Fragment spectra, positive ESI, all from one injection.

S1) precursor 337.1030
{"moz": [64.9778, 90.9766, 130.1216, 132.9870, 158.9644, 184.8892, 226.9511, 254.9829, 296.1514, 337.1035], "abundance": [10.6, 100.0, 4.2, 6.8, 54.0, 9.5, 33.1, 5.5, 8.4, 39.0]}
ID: No annotation. RT = 7.2 min

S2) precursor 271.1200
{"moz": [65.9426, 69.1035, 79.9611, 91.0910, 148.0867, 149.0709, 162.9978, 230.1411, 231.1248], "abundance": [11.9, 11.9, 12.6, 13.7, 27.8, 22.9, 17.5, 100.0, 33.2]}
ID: No annotation. RT = 6.7 min

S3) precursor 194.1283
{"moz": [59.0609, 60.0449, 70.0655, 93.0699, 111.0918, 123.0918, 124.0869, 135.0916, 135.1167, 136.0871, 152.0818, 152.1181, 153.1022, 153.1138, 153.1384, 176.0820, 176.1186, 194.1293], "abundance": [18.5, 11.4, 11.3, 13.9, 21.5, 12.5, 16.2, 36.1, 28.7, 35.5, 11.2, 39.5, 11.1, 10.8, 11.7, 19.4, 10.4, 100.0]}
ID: Ion formula C10H16N3O+; adduct and structure open. (p = 0.91). RT = 7.7 min.
Annotated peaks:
- 194.1293 = C10H16N3O+ (precursor)
- 176.1186 = C10H14N3+ (H2O lost)
- 153.1022 = C8H13N2O+ (C2H3N lost)
- 152.1181 = C8H14N3+ (C2H2O lost)
- 152.0818 = C7H10N3O+ (C3H6 lost)
- 136.0871 = C7H10N3+ (C3H6O lost)
- 135.0916 = C8H11N2+ (C2H5NO lost)
- 124.0869 = C6H10N3+ (C4H6O lost)
- 123.0918 = C7H11N2+ (C3H5NO lost)
- 111.0918 = C6H11N2+ (C4H5NO lost)
- 93.0699 = C7H9+
- 70.0655 = C4H8N+
- 60.0449 = C2H6NO+
- 59.0609 = C2H7N2+

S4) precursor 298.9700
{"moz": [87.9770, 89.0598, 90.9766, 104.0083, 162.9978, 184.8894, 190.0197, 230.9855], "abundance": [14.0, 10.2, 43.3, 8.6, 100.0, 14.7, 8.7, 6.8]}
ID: No annotation. RT = 6.9 min

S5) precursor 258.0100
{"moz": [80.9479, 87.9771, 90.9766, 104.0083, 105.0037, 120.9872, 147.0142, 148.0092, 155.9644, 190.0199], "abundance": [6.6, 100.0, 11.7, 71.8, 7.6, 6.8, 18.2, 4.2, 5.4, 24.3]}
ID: Not annotated. RT = 7.5 min

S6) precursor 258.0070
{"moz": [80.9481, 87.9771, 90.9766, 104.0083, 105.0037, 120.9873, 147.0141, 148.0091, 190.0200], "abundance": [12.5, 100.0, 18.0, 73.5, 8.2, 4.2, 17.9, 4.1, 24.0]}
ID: No confident match or formula. RT = 7.3 min

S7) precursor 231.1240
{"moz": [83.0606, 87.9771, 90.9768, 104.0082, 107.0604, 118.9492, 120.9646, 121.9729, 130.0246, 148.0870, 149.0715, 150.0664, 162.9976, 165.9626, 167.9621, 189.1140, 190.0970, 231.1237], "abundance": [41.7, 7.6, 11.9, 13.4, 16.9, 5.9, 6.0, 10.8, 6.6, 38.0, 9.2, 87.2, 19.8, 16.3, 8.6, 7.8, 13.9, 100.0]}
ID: Ion formula C12H15N4O+; adduct and structure open. Another ion of the same compound would help confirm this. (p = 0.93). RT = 6.7 min.
Annotated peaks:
- 231.1237 = C12H15N4O+ (precursor)
- 190.0970 = C10H12N3O+ (C2H3N lost)
- 189.1140 = C10H13N4+ (C2H2O lost)
- 150.0664 = C7H8N3O+ (C5H7N lost)
- 149.0715 = C8H9N2O+ (C4H6N2 lost)
- 148.0870 = C8H10N3+ (C4H5NO lost)
- 107.0604 = C6H7N2+
- 83.0606 = C4H7N2+

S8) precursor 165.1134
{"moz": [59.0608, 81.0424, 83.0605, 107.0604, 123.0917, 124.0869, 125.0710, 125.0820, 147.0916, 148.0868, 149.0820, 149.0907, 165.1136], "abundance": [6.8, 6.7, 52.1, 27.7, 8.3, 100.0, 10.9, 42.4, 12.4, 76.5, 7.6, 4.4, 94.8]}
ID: Ion formula C8H13N4+; adduct and structure open. (p = 1.00). RT = 7.7 min.
Annotated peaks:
- 165.1136 = C8H13N4+ (precursor)
- 149.0820 = C7H9N4+ (CH4 lost)
- 148.0868 = C8H10N3+ (NH3 lost)
- 125.0820 = C5H9N4+ (C3H4 lost)
- 124.0869 = C6H10N3+ (C2H3N lost)
- 123.0917 = C7H11N2+ (CH2N2 lost)
- 107.0604 = C6H7N2+ (C2H6N2 lost)
- 83.0605 = C4H7N2+ (C4H6N2 lost)
- 59.0608 = C2H7N2+

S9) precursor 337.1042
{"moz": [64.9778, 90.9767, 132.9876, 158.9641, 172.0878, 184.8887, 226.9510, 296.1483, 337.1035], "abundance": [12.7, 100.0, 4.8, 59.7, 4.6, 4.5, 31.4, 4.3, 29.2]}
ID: Not annotated. RT = 7.3 min

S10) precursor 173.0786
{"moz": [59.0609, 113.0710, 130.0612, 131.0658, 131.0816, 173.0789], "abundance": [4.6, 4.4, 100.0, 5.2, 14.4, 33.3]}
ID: Not annotated. RT = 7.2 min

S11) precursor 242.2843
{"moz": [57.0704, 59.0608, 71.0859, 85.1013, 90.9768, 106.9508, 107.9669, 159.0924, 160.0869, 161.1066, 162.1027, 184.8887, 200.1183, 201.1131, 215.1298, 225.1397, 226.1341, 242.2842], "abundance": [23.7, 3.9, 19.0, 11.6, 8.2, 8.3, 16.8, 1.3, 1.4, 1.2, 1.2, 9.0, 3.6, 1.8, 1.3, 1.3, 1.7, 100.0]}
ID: Ion formula C16H36N+; adduct and structure open. Likely class: Organonitrogen compounds. (p = 1.00). RT = 7.7 min.
Annotated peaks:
- 242.2842 = C16H36N+ (precursor)
- 85.1013 = C6H13+
- 71.0859 = C5H11+
- 57.0704 = C4H9+

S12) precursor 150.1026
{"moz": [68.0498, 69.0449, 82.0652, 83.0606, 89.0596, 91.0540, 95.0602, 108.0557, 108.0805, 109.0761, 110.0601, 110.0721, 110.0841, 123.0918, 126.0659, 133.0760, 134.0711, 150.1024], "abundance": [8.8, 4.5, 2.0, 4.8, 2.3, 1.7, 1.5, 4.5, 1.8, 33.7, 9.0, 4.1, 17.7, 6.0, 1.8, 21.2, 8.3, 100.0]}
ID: Ion formula C8H12N3+; adduct and structure open. (p = 1.00). RT = 7.6 min.
Annotated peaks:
- 150.1024 = C8H12N3+ (precursor)
- 134.0711 = C7H8N3+ (CH4 lost)
- 133.0760 = C8H9N2+ (NH3 lost)
- 123.0918 = C7H11N2+ (HCN lost)
- 110.0721 = C5H8N3+ (C3H4 lost)
- 109.0761 = C6H9N2+ (C2H3N lost)
- 108.0805 = C7H10N+ (CH2N2 lost)
- 108.0557 = C5H6N3+ (C3H6 lost)
- 95.0602 = C5H7N2+ (C3H5N lost)
- 91.0540 = C7H7+ (CH5N3 lost)
- 83.0606 = C4H7N2+ (C4H5N lost)
- 82.0652 = C5H8N+ (C3H4N2 lost)
- 69.0449 = C3H5N2+ (C5H7N lost)
- 68.0498 = C4H6N+ (C4H6N2 lost)

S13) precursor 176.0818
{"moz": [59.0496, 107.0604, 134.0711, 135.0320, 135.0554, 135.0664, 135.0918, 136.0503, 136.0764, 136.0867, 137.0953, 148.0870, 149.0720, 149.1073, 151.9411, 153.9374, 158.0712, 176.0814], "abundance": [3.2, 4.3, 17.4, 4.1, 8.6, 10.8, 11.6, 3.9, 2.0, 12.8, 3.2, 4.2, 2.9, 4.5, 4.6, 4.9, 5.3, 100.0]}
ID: Ion formula C9H10N3O+; adduct and structure open. (p = 0.93). RT = 6.6 min.
Annotated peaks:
- 176.0814 = C9H10N3O+ (precursor)
- 158.0712 = C9H8N3+ (H2O lost)
- 149.0720 = C8H9N2O+ (HCN lost)
- 148.0870 = C8H10N3+ (CO lost)
- 136.0764 = C8H10NO+ (CN2 lost)
- 136.0503 = C6H6N3O+ (C3H4 lost)
- 135.0554 = C7H7N2O+ (C2H3N lost)
- 134.0711 = C7H8N3+ (C2H2O lost)
- 107.0604 = C6H7N2+ (C3H3NO lost)
- 59.0496 = C3H7O+

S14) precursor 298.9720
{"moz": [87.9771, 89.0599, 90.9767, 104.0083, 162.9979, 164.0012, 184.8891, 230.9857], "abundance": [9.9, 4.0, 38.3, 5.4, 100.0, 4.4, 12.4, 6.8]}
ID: Not annotated. RT = 7.2 min

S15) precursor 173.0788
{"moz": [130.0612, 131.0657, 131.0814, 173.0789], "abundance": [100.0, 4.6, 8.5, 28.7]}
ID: Not annotated. RT = 7.0 min

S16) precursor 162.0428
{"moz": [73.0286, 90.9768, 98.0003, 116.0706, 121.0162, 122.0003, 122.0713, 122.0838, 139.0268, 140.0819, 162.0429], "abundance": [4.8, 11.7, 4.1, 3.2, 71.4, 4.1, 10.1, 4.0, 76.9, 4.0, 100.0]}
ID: No confident match or formula. RT = 6.7 min

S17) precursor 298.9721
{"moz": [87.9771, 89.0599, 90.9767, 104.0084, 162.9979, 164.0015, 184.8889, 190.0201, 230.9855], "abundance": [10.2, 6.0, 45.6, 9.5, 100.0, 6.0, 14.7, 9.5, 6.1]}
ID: Unassigned. RT = 7.0 min

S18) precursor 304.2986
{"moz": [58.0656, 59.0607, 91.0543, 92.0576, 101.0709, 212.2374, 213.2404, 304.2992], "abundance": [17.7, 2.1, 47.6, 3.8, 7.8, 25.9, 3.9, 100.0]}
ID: Benzododecinium, CCCCCCCCCCCC[N+](C)(C)Cc1ccccc1 or a close isomer (C21H38N, [M]+). Likely class: Benzene and substituted derivatives. (p = 0.94). RT = 7.7 min.
Annotated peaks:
- 304.2992 = C21H38N+ (precursor)
- 212.2374 = C14H30N+ (C7H8 lost)
- 91.0543 = C7H7+
- 58.0656 = C3H8N+
Ranked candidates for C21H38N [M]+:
- 47% Benzododecinium, CCCCCCCCCCCC[N+](C)(C)Cc1ccccc1
- 53% something else

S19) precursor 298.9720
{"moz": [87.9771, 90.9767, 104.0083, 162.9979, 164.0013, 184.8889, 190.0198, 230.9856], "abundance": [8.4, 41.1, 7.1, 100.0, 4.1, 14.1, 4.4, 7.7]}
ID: Unassigned. RT = 7.6 min

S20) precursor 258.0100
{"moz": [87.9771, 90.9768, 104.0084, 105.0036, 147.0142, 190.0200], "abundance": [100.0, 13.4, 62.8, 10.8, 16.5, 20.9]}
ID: No confident match or formula. RT = 6.8 min

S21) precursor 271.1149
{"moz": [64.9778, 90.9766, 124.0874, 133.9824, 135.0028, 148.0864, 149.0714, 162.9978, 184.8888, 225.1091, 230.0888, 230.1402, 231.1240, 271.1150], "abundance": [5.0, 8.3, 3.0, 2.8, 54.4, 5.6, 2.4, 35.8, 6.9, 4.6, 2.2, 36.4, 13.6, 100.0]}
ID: Not annotated. RT = 7.4 min

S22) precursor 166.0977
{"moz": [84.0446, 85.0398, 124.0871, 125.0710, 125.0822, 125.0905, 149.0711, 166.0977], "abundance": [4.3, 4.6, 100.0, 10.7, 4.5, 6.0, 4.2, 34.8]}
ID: Ion formula C8H12N3O+; adduct and structure open. Likely class: Organonitrogen compounds. (p = 1.00). RT = 6.6 min.
Annotated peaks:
- 166.0977 = C8H12N3O+ (precursor)
- 149.0711 = C8H9N2O+ (NH3 lost)
- 125.0710 = C6H9N2O+ (C2H3N lost)
- 124.0871 = C6H10N3+ (C2H2O lost)
- 85.0398 = C3H5N2O+ (C5H7N lost)
- 84.0446 = C4H6NO+ (C4H6N2 lost)

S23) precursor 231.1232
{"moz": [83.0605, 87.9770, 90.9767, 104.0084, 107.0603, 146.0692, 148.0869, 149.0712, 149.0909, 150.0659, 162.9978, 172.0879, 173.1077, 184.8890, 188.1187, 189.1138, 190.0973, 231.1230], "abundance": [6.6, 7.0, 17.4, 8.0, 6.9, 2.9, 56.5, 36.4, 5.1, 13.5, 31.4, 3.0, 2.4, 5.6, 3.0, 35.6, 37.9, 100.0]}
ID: Ion formula C12H15N4O+; adduct and structure open. (p = 0.99). RT = 7.7 min.
Annotated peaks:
- 231.1230 = C12H15N4O+ (precursor)
- 190.0973 = C10H12N3O+ (C2H3N lost)
- 189.1138 = C10H13N4+ (C2H2O lost)
- 188.1187 = C11H14N3+ (HNCO lost)
- 173.1077 = C11H13N2+ (CH2N2O lost)
- 172.0879 = C10H10N3+ (C2H5NO lost)
- 150.0659 = C7H8N3O+ (C5H7N lost)
- 149.0712 = C8H9N2O+ (C4H6N2 lost)
- 148.0869 = C8H10N3+ (C4H5NO lost)
- 107.0603 = C6H7N2+
- 83.0605 = C4H7N2+

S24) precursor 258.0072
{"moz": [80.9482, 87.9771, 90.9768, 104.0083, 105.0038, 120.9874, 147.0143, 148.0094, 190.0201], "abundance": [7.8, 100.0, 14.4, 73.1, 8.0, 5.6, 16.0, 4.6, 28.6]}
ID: Not annotated. RT = 7.1 min

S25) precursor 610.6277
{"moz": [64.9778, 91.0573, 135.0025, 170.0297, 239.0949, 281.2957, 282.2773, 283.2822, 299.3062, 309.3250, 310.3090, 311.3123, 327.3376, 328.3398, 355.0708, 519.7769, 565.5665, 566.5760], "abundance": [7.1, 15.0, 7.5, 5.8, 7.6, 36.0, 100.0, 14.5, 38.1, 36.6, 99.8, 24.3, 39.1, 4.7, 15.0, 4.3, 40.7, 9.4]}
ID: Not annotated. RT = 7.5 min

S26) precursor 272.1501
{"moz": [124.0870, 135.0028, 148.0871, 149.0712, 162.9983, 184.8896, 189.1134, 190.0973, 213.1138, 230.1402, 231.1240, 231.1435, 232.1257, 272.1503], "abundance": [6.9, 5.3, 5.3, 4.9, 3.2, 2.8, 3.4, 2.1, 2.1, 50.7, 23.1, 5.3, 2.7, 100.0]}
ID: Ion formula C14H18N5O+; adduct and structure open. Another ion of the same compound would help confirm this. (p = 0.97). RT = 7.7 min.
Annotated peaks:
- 272.1503 = C14H18N5O+ (precursor)
- 231.1240 = C12H15N4O+ (C2H3N lost)
- 230.1402 = C12H16N5+ (C2H2O lost)
- 213.1138 = C12H13N4+ (C2H5NO lost)
- 190.0973 = C10H12N3O+ (C4H6N2 lost)
- 189.1134 = C10H13N4+ (C4H5NO lost)
- 149.0712 = C8H9N2O+
- 148.0871 = C8H10N3+
- 124.0870 = C6H10N3+

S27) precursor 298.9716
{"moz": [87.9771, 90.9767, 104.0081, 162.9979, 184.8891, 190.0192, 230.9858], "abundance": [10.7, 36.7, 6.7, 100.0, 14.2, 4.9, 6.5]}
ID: No confident match or formula. RT = 7.4 min

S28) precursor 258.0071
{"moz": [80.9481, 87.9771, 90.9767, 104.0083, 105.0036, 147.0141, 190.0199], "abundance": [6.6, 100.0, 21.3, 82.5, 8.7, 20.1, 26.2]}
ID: No annotation. RT = 7.0 min

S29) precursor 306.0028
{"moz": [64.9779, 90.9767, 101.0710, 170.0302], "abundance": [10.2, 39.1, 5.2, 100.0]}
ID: Unassigned. RT = 7.1 min

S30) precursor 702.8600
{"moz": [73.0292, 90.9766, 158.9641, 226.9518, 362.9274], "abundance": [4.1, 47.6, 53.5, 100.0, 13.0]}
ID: Not annotated. RT = 7.6 min

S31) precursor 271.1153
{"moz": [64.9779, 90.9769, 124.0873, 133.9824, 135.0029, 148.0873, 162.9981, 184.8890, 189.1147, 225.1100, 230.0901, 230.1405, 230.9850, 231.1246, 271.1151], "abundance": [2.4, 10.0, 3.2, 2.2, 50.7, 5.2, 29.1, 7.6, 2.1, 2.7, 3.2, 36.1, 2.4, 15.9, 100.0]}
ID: Unknown. RT = 7.5 min

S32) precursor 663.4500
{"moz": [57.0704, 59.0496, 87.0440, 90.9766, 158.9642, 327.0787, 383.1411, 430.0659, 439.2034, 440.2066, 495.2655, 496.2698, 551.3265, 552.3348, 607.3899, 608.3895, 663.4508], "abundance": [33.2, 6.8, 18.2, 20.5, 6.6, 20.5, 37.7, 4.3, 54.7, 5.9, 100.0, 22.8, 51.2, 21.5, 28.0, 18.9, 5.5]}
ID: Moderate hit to Tris(2,4-di-tert-butylphenyl)phosphate, c1(C(C)(C)C)cc(C(C)(C)C)ccc1OP(=O)(Oc1ccc(C(C)(C)C)cc1C(C)(C)C)Oc1ccc(C(C)(C)C)cc1C(C)(C)C; C42H63O4P as [M+H]+. The formula is firmer than the structure. Class: Organic acids and derivatives / Organic phosphoric acids and derivatives. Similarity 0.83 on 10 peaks. RT = 7.4 min.
Annotated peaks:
- 663.4508 = C42H64O4P+ (precursor)
- 607.3899 = C38H56O4P+ (C4H8 lost)
- 552.3348 = C34H49O4P+•
- 551.3265 = C34H48O4P+
- 495.2655 = C30H40O4P+
- 439.2034 = C26H32O4P+
- 383.1411 = C22H24O4P+

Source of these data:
Species: Rattus norvegicus
MS platform: Q Exactive
Material: feces
Project: ONR RatStudy
